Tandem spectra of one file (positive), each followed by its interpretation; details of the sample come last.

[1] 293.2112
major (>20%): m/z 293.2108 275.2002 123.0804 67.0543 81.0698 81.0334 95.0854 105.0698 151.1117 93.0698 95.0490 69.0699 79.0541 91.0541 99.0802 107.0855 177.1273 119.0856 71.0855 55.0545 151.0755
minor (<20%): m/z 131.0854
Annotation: The ion is C18H29O3+. May be an in-source fragment. Observed at 292 s.
Peak formulas, by exact mass: m/z 55.0545 C4H7+; m/z 67.0543 C5H7+; m/z 69.0699 C5H9+; m/z 71.0855 C5H11+; m/z 79.0541 C6H7+; m/z 81.0334 C5H5O+; m/z 81.0698 C6H9+; m/z 91.0541 C7H7+; m/z 93.0698 C7H9+; m/z 95.0490 C6H7O+; m/z 95.0854 C7H11+; m/z 99.0802 C6H11O+; m/z 105.0698 C8H9+; m/z 107.0855 C8H11+; m/z 119.0856 C9H11+; m/z 123.0804 C8H11O+; m/z 131.0854 C10H11+; m/z 151.0755 C9H11O2+; m/z 151.1117 C10H15O+; m/z 177.1273 C12H17O+; m/z 275.2002 C18H27O2+ (H2O lost); m/z 293.2108 precursor

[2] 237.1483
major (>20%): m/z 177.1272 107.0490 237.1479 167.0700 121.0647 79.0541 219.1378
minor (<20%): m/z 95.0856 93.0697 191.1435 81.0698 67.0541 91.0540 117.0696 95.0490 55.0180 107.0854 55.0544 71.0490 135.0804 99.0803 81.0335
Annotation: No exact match. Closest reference: Dihydrojasmonic Acid, CCCCCC1C(=O)CCC1CC(=O)O ([M+H-H2O]+ 195.1380), shifted by +42.0106 (+C2H2O). Ion formula C14H21O3+. The link is tentative. Observed at 292 s.
Peak formulas, by exact mass: m/z 55.0544 C4H7+; m/z 67.0541 C5H7+; m/z 71.0490 C4H7O+; m/z 79.0541 C6H7+; m/z 81.0698 C6H9+; m/z 91.0540 C7H7+; m/z 93.0697 C7H9+; m/z 95.0490 C6H7O+; m/z 95.0856 C7H11+; m/z 99.0803 C6H11O+; m/z 107.0490 C7H7O+; m/z 107.0854 C8H11+; m/z 117.0696 C9H9+; m/z 121.0647 C8H9O+; m/z 135.0804 C9H11O+; m/z 167.0700 C9H11O3+ (C5H10 lost); m/z 177.1272 C12H17O+ (C2H4O2 lost); m/z 191.1435 C13H19O+ (CH2O2 lost); m/z 219.1378 C14H19O2+ (H2O lost); m/z 237.1479 precursor

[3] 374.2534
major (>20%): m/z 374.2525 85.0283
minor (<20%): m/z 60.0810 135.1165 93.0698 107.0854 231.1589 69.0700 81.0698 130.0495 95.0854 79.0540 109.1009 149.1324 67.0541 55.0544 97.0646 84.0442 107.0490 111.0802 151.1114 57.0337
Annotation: Level 3: CAR 12:1;O2 | C19H35NO6 | [M+H]+. Observed at 295 s.
Peak formulas, by exact mass: m/z 55.0544 C4H7+; m/z 57.0337 C3H5O+; m/z 60.0810 C3H10N+; m/z 67.0541 C5H7+; m/z 69.0700 C5H9+; m/z 79.0540 C6H7+; m/z 81.0698 C6H9+; m/z 84.0442 C4H6NO+; m/z 85.0283 C4H5O2+; m/z 93.0698 C7H9+; m/z 95.0854 C7H11+; m/z 97.0646 C6H9O+; m/z 107.0490 C7H7O+; m/z 107.0854 C8H11+; m/z 109.1009 C8H13+; m/z 111.0802 C7H11O+; m/z 130.0495 C5H8NO3+; m/z 135.1165 C10H15+; m/z 149.1324 C11H17+; m/z 151.1114 C10H15O+; m/z 231.1589 C12H23O4+; m/z 374.2525 precursor

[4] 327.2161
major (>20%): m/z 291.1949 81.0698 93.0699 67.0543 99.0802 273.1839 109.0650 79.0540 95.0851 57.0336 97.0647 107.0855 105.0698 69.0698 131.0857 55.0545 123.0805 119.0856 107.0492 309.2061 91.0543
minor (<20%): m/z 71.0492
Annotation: The ion is C18H31O5+. Observed at 295 s.
Peak formulas, by exact mass: m/z 55.0545 C4H7+; m/z 57.0336 C3H5O+; m/z 67.0543 C5H7+; m/z 69.0698 C5H9+; m/z 71.0492 C4H7O+; m/z 79.0540 C6H7+; m/z 81.0698 C6H9+; m/z 91.0543 C7H7+; m/z 93.0699 C7H9+; m/z 95.0851 C7H11+; m/z 97.0647 C6H9O+; m/z 99.0802 C6H11O+; m/z 105.0698 C8H9+; m/z 107.0492 C7H7O+; m/z 107.0855 C8H11+; m/z 109.0650 C7H9O+; m/z 119.0856 C9H11+; m/z 123.0805 C8H11O+; m/z 131.0857 C10H11+; m/z 273.1839 C18H25O2+ (3 H2O lost); m/z 291.1949 C18H27O3+ (2 H2O lost); m/z 309.2061 C18H29O4+ (H2O lost)

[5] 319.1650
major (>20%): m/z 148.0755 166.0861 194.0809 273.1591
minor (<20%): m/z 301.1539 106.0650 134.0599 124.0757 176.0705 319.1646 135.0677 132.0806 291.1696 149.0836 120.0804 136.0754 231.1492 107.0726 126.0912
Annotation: Likely formula C17H22N2O4 ([M+H]+, ion C17H23N2O4+). Observed at 295 s.
Peak formulas, by exact mass: m/z 106.0650 C7H8N+; m/z 124.0757 C7H10NO+; m/z 132.0806 C9H10N+; m/z 134.0599 C8H8NO+; m/z 148.0755 C9H10NO+; m/z 166.0861 C9H12NO2+; m/z 176.0705 C10H10NO2+; m/z 194.0809 C10H12NO3+; m/z 273.1591 C16H21N2O2+ (CH2O2 lost); m/z 291.1696 C16H23N2O3+ (CO lost); m/z 301.1539 C17H21N2O3+ (H2O lost); m/z 319.1646 precursor

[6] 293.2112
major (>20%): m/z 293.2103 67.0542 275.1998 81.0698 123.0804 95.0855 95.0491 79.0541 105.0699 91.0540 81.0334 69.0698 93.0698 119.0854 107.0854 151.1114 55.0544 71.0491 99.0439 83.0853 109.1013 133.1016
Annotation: The ion is C18H29O3+. May be an in-source fragment. Observed at 296 s.
Peak formulas, by exact mass: m/z 55.0544 C4H7+; m/z 67.0542 C5H7+; m/z 69.0698 C5H9+; m/z 71.0491 C4H7O+; m/z 79.0541 C6H7+; m/z 81.0334 C5H5O+; m/z 81.0698 C6H9+; m/z 83.0853 C6H11+; m/z 91.0540 C7H7+; m/z 93.0698 C7H9+; m/z 95.0491 C6H7O+; m/z 95.0855 C7H11+; m/z 99.0439 C5H7O2+; m/z 105.0699 C8H9+; m/z 107.0854 C8H11+; m/z 109.1013 C8H13+; m/z 119.0854 C9H11+; m/z 123.0804 C8H11O+; m/z 133.1016 C10H13+; m/z 151.1114 C10H15O+; m/z 275.1998 C18H27O2+ (H2O lost); m/z 293.2103 precursor

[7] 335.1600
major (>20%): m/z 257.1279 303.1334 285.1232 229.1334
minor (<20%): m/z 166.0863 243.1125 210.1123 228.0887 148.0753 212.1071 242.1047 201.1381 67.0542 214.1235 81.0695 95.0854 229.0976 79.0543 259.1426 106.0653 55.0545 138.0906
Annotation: Likely formula C17H22N2O5 ([M+H]+, ion C17H23N2O5+). Observed at 296 s.
Peak formulas, by exact mass: m/z 67.0542 C5H7+; m/z 81.0695 C6H9+; m/z 148.0753 C9H10NO+; m/z 166.0863 C9H12NO2+; m/z 201.1381 C13H17N2+; m/z 210.1123 C11H16NO3+; m/z 212.1071 C14H14NO+; m/z 229.1334 C14H17N2O+; m/z 243.1125 C14H15N2O2+ (C3H8O3 lost); m/z 257.1279 C15H17N2O2+ (C2H6O3 lost); m/z 285.1232 C16H17N2O3+ (CH6O2 lost); m/z 303.1334 C16H19N2O4+ (CH4O lost)

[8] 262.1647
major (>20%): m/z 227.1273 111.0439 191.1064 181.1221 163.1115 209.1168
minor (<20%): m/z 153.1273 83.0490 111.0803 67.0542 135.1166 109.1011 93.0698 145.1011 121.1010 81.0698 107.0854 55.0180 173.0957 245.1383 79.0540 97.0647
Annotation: Likely formula C12H20O5 ([M+NH4]+, ion C12H24NO5+). Observed at 297 s.
Chance of each structure for C12H20O5 [M+NH4]+: 4-Oxododecanedioic acid, O=C(O)CCCCCCCC(=O)CCC(=O)O: 30%; 6-Oxododecanedioic acid, O=C(O)CCCCCC(=O)CCCCC(=O)O: 4%; other: 66%
Peak formulas, by exact mass: m/z 55.0180 C3H3O+; m/z 67.0542 C5H7+; m/z 79.0540 C6H7+; m/z 81.0698 C6H9+; m/z 83.0490 C5H7O+; m/z 93.0698 C7H9+; m/z 107.0854 C8H11+; m/z 109.1011 C8H13+; m/z 111.0439 C6H7O2+; m/z 111.0803 C7H11O+; m/z 121.1010 C9H13+; m/z 135.1166 C10H15+; m/z 145.1011 C11H13+; m/z 153.1273 C10H17O+; m/z 163.1115 C11H15O+ (CH9NO4 lost); m/z 173.0957 C12H13O+ (H11NO4 lost); m/z 181.1221 C11H17O2+ (CH7NO3 lost); m/z 191.1064 C12H15O2+ (H9NO3 lost); m/z 209.1168 C12H17O3+ (2 H2O + NH3 lost); m/z 227.1273 C12H19O4+ (H2O + NH3 lost); m/z 245.1383 C12H21O5+ (NH3 lost)

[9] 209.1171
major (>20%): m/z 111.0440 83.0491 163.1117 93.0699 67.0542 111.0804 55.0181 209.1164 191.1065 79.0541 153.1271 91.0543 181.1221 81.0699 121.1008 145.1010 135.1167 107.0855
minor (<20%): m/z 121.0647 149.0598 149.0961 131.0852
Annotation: The ion is C12H17O3+. May be an in-source fragment. Observed at 298 s.
Peak formulas, by exact mass: m/z 55.0181 C3H3O+; m/z 67.0542 C5H7+; m/z 79.0541 C6H7+; m/z 81.0699 C6H9+; m/z 83.0491 C5H7O+; m/z 91.0543 C7H7+; m/z 93.0699 C7H9+; m/z 107.0855 C8H11+; m/z 111.0440 C6H7O2+ (C6H10O lost); m/z 111.0804 C7H11O+ (C5H6O2 lost); m/z 121.0647 C8H9O+ (C4H8O2 lost); m/z 121.1008 C9H13+ (C3H4O3 lost); m/z 131.0852 C10H11+ (C2H6O3 lost); m/z 135.1167 C10H15+ (C2H2O3 lost); m/z 145.1010 C11H13+ (CH2O2 + H2O lost); m/z 149.0598 C9H9O2+ (C3H8O lost); m/z 149.0961 C10H13O+ (C2H4O2 lost); m/z 153.1271 C10H17O+ (C2O2 lost); m/z 163.1117 C11H15O+ (CH2O2 lost); m/z 181.1221 C11H17O2+ (CO lost); m/z 191.1065 C12H15O2+ (H2O lost); m/z 209.1164 precursor

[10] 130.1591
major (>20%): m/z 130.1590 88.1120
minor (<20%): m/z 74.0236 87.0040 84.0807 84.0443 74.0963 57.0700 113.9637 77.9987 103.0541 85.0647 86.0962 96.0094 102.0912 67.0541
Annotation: The ion is C8H20N+. Observed at 298 s.
Peak formulas, by exact mass: m/z 57.0700 C4H9+ (C4H11N lost); m/z 74.0963 C4H12N+ (C4H8 lost); m/z 88.1120 C5H14N+ (C3H6 lost); m/z 130.1590 precursor

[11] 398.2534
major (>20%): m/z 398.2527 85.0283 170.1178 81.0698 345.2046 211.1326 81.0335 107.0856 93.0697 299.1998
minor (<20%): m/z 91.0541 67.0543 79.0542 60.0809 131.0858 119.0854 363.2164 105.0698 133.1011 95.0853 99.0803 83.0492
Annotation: Lipid: CAR 14:3;O2 (C21H35NO6, [M+H]+). Observed at 298 s.
Peak formulas, by exact mass: m/z 60.0809 C3H10N+; m/z 67.0543 C5H7+; m/z 79.0542 C6H7+; m/z 81.0335 C5H5O+; m/z 81.0698 C6H9+; m/z 83.0492 C5H7O+; m/z 85.0283 C4H5O2+; m/z 91.0541 C7H7+; m/z 93.0697 C7H9+; m/z 95.0853 C7H11+; m/z 99.0803 C6H11O+; m/z 105.0698 C8H9+; m/z 107.0856 C8H11+; m/z 119.0854 C9H11+; m/z 131.0858 C10H11+; m/z 133.1011 C10H13+; m/z 170.1178 C9H16NO2+; m/z 211.1326 C12H19O3+; m/z 299.1998 C20H27O2+ (CH9NO4 lost); m/z 345.2046 C21H29O4+ (2 H2O + NH3 lost); m/z 363.2164 C21H31O5+ (H2O + NH3 lost); m/z 398.2527 precursor

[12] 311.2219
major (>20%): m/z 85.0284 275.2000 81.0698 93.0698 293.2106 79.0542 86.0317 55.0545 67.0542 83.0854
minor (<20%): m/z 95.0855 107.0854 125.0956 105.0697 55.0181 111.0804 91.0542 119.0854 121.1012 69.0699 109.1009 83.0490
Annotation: The ion is C18H31O4+. May be an in-source fragment. Observed at 298 s.
Peak formulas, by exact mass: m/z 55.0181 C3H3O+; m/z 55.0545 C4H7+; m/z 67.0542 C5H7+; m/z 69.0699 C5H9+; m/z 79.0542 C6H7+; m/z 81.0698 C6H9+; m/z 83.0490 C5H7O+; m/z 83.0854 C6H11+; m/z 85.0284 C4H5O2+; m/z 91.0542 C7H7+; m/z 93.0698 C7H9+; m/z 95.0855 C7H11+; m/z 105.0697 C8H9+; m/z 107.0854 C8H11+; m/z 109.1009 C8H13+; m/z 111.0804 C7H11O+; m/z 119.0854 C9H11+; m/z 121.1012 C9H13+; m/z 125.0956 C8H13O+; m/z 275.2000 C18H27O2+ (2 H2O lost); m/z 293.2106 C18H29O3+ (H2O lost)

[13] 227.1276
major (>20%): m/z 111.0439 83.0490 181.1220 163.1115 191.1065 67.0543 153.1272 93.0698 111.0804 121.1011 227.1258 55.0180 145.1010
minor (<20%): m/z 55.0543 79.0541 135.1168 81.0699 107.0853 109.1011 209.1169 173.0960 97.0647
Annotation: The ion is C12H19O4+. May be an in-source fragment. Observed at 299 s.
Peak formulas, by exact mass: m/z 55.0180 C3H3O+; m/z 55.0543 C4H7+; m/z 67.0543 C5H7+; m/z 79.0541 C6H7+; m/z 81.0699 C6H9+; m/z 83.0490 C5H7O+; m/z 93.0698 C7H9+; m/z 97.0647 C6H9O+; m/z 107.0853 C8H11+; m/z 109.1011 C8H13+; m/z 111.0439 C6H7O2+; m/z 111.0804 C7H11O+; m/z 121.1011 C9H13+; m/z 135.1168 C10H15+ (C2H4O4 lost); m/z 145.1010 C11H13+ (CH6O4 lost); m/z 153.1272 C10H17O+ (C2H2O3 lost); m/z 163.1115 C11H15O+ (CH2O2 + H2O lost); m/z 173.0960 C12H13O+ (3 H2O lost); m/z 181.1220 C11H17O2+ (CH2O2 lost); m/z 191.1065 C12H15O2+ (2 H2O lost); m/z 209.1169 C12H17O3+ (H2O lost); m/z 227.1258 precursor

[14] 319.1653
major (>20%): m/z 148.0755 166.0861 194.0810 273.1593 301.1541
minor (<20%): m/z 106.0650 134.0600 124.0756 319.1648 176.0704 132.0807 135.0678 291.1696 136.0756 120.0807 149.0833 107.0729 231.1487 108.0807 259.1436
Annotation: Likely formula C17H22N2O4 ([M+H]+, ion C17H23N2O4+). Observed at 299 s.
Peak formulas, by exact mass: m/z 106.0650 C7H8N+; m/z 124.0756 C7H10NO+; m/z 132.0807 C9H10N+; m/z 134.0600 C8H8NO+; m/z 148.0755 C9H10NO+; m/z 166.0861 C9H12NO2+; m/z 176.0704 C10H10NO2+; m/z 194.0810 C10H12NO3+; m/z 273.1593 C16H21N2O2+ (CH2O2 lost); m/z 301.1541 C17H21N2O3+ (H2O lost); m/z 319.1648 precursor

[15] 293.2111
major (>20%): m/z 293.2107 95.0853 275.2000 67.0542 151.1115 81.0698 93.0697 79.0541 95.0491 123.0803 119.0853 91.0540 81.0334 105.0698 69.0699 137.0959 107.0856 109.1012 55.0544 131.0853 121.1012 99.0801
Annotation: The ion is C18H29O3+. Observed at 299 s.
Peak formulas, by exact mass: m/z 55.0544 C4H7+; m/z 67.0542 C5H7+; m/z 69.0699 C5H9+; m/z 79.0541 C6H7+; m/z 81.0334 C5H5O+; m/z 81.0698 C6H9+; m/z 91.0540 C7H7+; m/z 93.0697 C7H9+; m/z 95.0491 C6H7O+; m/z 95.0853 C7H11+; m/z 99.0801 C6H11O+; m/z 105.0698 C8H9+; m/z 107.0856 C8H11+; m/z 109.1012 C8H13+; m/z 119.0853 C9H11+; m/z 121.1012 C9H13+; m/z 123.0803 C8H11O+; m/z 131.0853 C10H11+; m/z 137.0959 C9H13O+; m/z 151.1115 C10H15O+; m/z 275.2000 C18H27O2+ (H2O lost); m/z 293.2107 precursor

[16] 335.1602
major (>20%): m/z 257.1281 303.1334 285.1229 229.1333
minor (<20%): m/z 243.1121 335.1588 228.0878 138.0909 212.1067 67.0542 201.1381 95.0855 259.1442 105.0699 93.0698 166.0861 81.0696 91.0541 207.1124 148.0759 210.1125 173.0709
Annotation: Likely formula C17H22N2O5 ([M+H]+, ion C17H23N2O5+). Observed at 300 s.
Peak formulas, by exact mass: m/z 67.0542 C5H7+; m/z 81.0696 C6H9+; m/z 93.0698 C7H9+; m/z 95.0855 C7H11+; m/z 105.0699 C8H9+; m/z 138.0909 C8H12NO+; m/z 166.0861 C9H12NO2+; m/z 201.1381 C13H17N2+; m/z 212.1067 C14H14NO+; m/z 229.1333 C14H17N2O+; m/z 243.1121 C14H15N2O2+ (C3H8O3 lost); m/z 257.1281 C15H17N2O2+ (C2H6O3 lost); m/z 259.1442 C15H19N2O2+ (C2H4O3 lost); m/z 285.1229 C16H17N2O3+ (CH6O2 lost); m/z 303.1334 C16H19N2O4+ (CH4O lost); m/z 335.1588 precursor

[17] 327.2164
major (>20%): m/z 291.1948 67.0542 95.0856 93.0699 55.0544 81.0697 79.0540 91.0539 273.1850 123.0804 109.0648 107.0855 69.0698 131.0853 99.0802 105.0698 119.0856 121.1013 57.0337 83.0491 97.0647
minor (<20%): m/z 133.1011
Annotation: The ion is C18H31O5+. Observed at 302 s.
Peak formulas, by exact mass: m/z 55.0544 C4H7+; m/z 57.0337 C3H5O+; m/z 67.0542 C5H7+; m/z 69.0698 C5H9+; m/z 79.0540 C6H7+; m/z 81.0697 C6H9+; m/z 83.0491 C5H7O+; m/z 91.0539 C7H7+; m/z 93.0699 C7H9+; m/z 95.0856 C7H11+; m/z 97.0647 C6H9O+; m/z 99.0802 C6H11O+; m/z 105.0698 C8H9+; m/z 107.0855 C8H11+; m/z 109.0648 C7H9O+; m/z 119.0856 C9H11+; m/z 121.1013 C9H13+; m/z 123.0804 C8H11O+; m/z 131.0853 C10H11+; m/z 133.1011 C10H13+; m/z 273.1850 C18H25O2+ (3 H2O lost); m/z 291.1948 C18H27O3+ (2 H2O lost)

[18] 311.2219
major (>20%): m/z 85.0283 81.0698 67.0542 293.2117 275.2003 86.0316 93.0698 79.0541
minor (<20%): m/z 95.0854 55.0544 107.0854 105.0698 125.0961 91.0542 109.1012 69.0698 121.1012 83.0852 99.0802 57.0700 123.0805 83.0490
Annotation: The ion is C18H31O4+. Observed at 302 s.
Peak formulas, by exact mass: m/z 55.0544 C4H7+; m/z 57.0700 C4H9+; m/z 67.0542 C5H7+; m/z 69.0698 C5H9+; m/z 79.0541 C6H7+; m/z 81.0698 C6H9+; m/z 83.0490 C5H7O+; m/z 83.0852 C6H11+; m/z 85.0283 C4H5O2+; m/z 91.0542 C7H7+; m/z 93.0698 C7H9+; m/z 95.0854 C7H11+; m/z 99.0802 C6H11O+; m/z 105.0698 C8H9+; m/z 107.0854 C8H11+; m/z 109.1012 C8H13+; m/z 121.1012 C9H13+; m/z 123.0805 C8H11O+; m/z 125.0961 C8H13O+; m/z 275.2003 C18H27O2+ (2 H2O lost); m/z 293.2117 C18H29O3+ (H2O lost)

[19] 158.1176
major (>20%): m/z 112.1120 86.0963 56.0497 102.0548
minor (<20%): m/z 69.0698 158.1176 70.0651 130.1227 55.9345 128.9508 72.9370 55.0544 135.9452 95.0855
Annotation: Likely formula C8H15NO2 ([M+H]+, ion C8H16NO2+). Observed at 303 s.
Chance of each structure for C8H15NO2 [M+H]+: 2-(ethenylamino)-4-methylpentanoic acid, C=CNC(CC(C)C)C(=O)O: 13%; 2-methyl-4-(2-methylpropyl)-1,3-oxazolidin-5-one, CC(C)CC1NC(C)OC1=O: 4%; other: 83%
Peak formulas, by exact mass: m/z 56.0497 C3H6N+; m/z 69.0698 C5H9+ (C3H7NO2 lost); m/z 70.0651 C4H8N+ (C4H8O2 lost); m/z 86.0963 C5H12N+ (C3H4O2 lost); m/z 102.0548 C4H8NO2+ (C4H8 lost); m/z 112.1120 C7H14N+ (CH2O2 lost); m/z 130.1227 C7H16NO+ (CO lost); m/z 158.1176 precursor

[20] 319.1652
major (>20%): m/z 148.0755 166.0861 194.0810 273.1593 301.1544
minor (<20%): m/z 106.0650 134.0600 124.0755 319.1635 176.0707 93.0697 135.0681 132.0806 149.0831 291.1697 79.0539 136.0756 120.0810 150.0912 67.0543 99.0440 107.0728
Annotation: Likely formula C17H22N2O4 ([M+H]+, ion C17H23N2O4+). Observed at 303 s.
Peak formulas, by exact mass: m/z 93.0697 C7H9+; m/z 106.0650 C7H8N+; m/z 124.0755 C7H10NO+; m/z 132.0806 C9H10N+; m/z 134.0600 C8H8NO+; m/z 148.0755 C9H10NO+; m/z 166.0861 C9H12NO2+; m/z 176.0707 C10H10NO2+; m/z 194.0810 C10H12NO3+; m/z 273.1593 C16H21N2O2+ (CH2O2 lost); m/z 301.1544 C17H21N2O3+ (H2O lost); m/z 319.1635 precursor

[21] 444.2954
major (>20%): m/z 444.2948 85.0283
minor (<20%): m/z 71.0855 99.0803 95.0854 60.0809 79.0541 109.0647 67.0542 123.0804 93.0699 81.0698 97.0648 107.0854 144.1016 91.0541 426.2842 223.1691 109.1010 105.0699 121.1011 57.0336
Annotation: Likely formula C23H41NO7 ([M+H]+, ion C23H42NO7+). Observed at 303 s.
Peak formulas, by exact mass: m/z 57.0336 C3H5O+; m/z 60.0809 C3H10N+; m/z 67.0542 C5H7+; m/z 71.0855 C5H11+; m/z 79.0541 C6H7+; m/z 81.0698 C6H9+; m/z 85.0283 C4H5O2+; m/z 91.0541 C7H7+; m/z 93.0699 C7H9+; m/z 95.0854 C7H11+; m/z 97.0648 C6H9O+; m/z 99.0803 C6H11O+; m/z 105.0699 C8H9+; m/z 107.0854 C8H11+; m/z 109.0647 C7H9O+; m/z 109.1010 C8H13+; m/z 121.1011 C9H13+; m/z 123.0804 C8H11O+; m/z 144.1016 C7H14NO2+; m/z 223.1691 C14H23O2+; m/z 426.2842 C23H40NO6+ (H2O lost); m/z 444.2948 precursor

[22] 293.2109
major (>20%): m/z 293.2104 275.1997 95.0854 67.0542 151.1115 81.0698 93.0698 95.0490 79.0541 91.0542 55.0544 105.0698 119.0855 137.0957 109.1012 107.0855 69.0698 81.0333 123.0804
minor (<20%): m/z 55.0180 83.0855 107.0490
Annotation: The ion is C18H29O3+. Observed at 303 s.
Peak formulas, by exact mass: m/z 55.0180 C3H3O+; m/z 55.0544 C4H7+; m/z 67.0542 C5H7+; m/z 69.0698 C5H9+; m/z 79.0541 C6H7+; m/z 81.0333 C5H5O+; m/z 81.0698 C6H9+; m/z 83.0855 C6H11+; m/z 91.0542 C7H7+; m/z 93.0698 C7H9+; m/z 95.0490 C6H7O+; m/z 95.0854 C7H11+; m/z 105.0698 C8H9+; m/z 107.0490 C7H7O+; m/z 107.0855 C8H11+; m/z 109.1012 C8H13+; m/z 119.0855 C9H11+; m/z 123.0804 C8H11O+; m/z 137.0957 C9H13O+; m/z 151.1115 C10H15O+; m/z 275.1997 C18H27O2+ (H2O lost); m/z 293.2104 precursor

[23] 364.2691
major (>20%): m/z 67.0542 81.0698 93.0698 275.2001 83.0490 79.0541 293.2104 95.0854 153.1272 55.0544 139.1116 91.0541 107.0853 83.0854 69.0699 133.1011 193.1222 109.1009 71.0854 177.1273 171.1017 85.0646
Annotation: Likely formula C18H34O6 ([M+NH4]+, ion C18H38NO6+). Observed at 304 s.
Peak formulas, by exact mass: m/z 55.0544 C4H7+; m/z 67.0542 C5H7+; m/z 69.0699 C5H9+; m/z 71.0854 C5H11+; m/z 79.0541 C6H7+; m/z 81.0698 C6H9+; m/z 83.0490 C5H7O+; m/z 83.0854 C6H11+; m/z 85.0646 C5H9O+; m/z 91.0541 C7H7+; m/z 93.0698 C7H9+; m/z 95.0854 C7H11+; m/z 107.0853 C8H11+; m/z 109.1009 C8H13+; m/z 133.1011 C10H13+; m/z 139.1116 C9H15O+; m/z 153.1272 C10H17O+; m/z 171.1017 C9H15O3+; m/z 177.1273 C12H17O+; m/z 193.1222 C12H17O2+; m/z 275.2001 C18H27O2+ (H11NO4 lost); m/z 293.2104 C18H29O3+ (H9NO3 lost)

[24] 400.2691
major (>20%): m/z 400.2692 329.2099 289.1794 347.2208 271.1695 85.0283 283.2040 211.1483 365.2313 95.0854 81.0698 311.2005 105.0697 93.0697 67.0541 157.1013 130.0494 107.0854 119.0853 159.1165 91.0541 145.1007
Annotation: Level 3: CAR 14:2;O2 | C21H37NO6 | [M+H]+. The places of the oxygens and of any double bond are not determined. Observed at 304 s.
Peak formulas, by exact mass: m/z 67.0541 C5H7+; m/z 81.0698 C6H9+; m/z 85.0283 C4H5O2+; m/z 91.0541 C7H7+; m/z 93.0697 C7H9+; m/z 95.0854 C7H11+; m/z 105.0697 C8H9+; m/z 107.0854 C8H11+; m/z 119.0853 C9H11+; m/z 130.0494 C5H8NO3+; m/z 145.1007 C11H13+; m/z 157.1013 C12H13+; m/z 159.1165 C12H15+; m/z 211.1483 C16H19+; m/z 271.1695 C18H23O2+; m/z 289.1794 C18H25O3+; m/z 311.2005 C21H27O2+ (H11NO4 lost); m/z 329.2099 C21H29O3+ (H9NO3 lost); m/z 347.2208 C21H31O4+ (2 H2O + NH3 lost); m/z 365.2313 C21H33O5+ (H2O + NH3 lost); m/z 400.2692 precursor

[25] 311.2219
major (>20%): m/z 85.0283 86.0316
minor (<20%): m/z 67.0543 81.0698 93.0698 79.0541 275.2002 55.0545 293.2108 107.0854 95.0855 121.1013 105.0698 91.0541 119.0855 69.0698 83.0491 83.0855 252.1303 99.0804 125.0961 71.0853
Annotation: The ion is C18H31O4+. Observed at 306 s.
Peak formulas, by exact mass: m/z 55.0545 C4H7+; m/z 67.0543 C5H7+; m/z 69.0698 C5H9+; m/z 71.0853 C5H11+; m/z 79.0541 C6H7+; m/z 81.0698 C6H9+; m/z 83.0491 C5H7O+; m/z 83.0855 C6H11+; m/z 85.0283 C4H5O2+; m/z 91.0541 C7H7+; m/z 93.0698 C7H9+; m/z 95.0855 C7H11+; m/z 99.0804 C6H11O+; m/z 105.0698 C8H9+; m/z 107.0854 C8H11+; m/z 119.0855 C9H11+; m/z 121.1013 C9H13+; m/z 125.0961 C8H13O+; m/z 275.2002 C18H27O2+ (2 H2O lost); m/z 293.2108 C18H29O3+ (H2O lost)

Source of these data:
Species: Mus musculus
Mass spectrometer: Q Exactive
Data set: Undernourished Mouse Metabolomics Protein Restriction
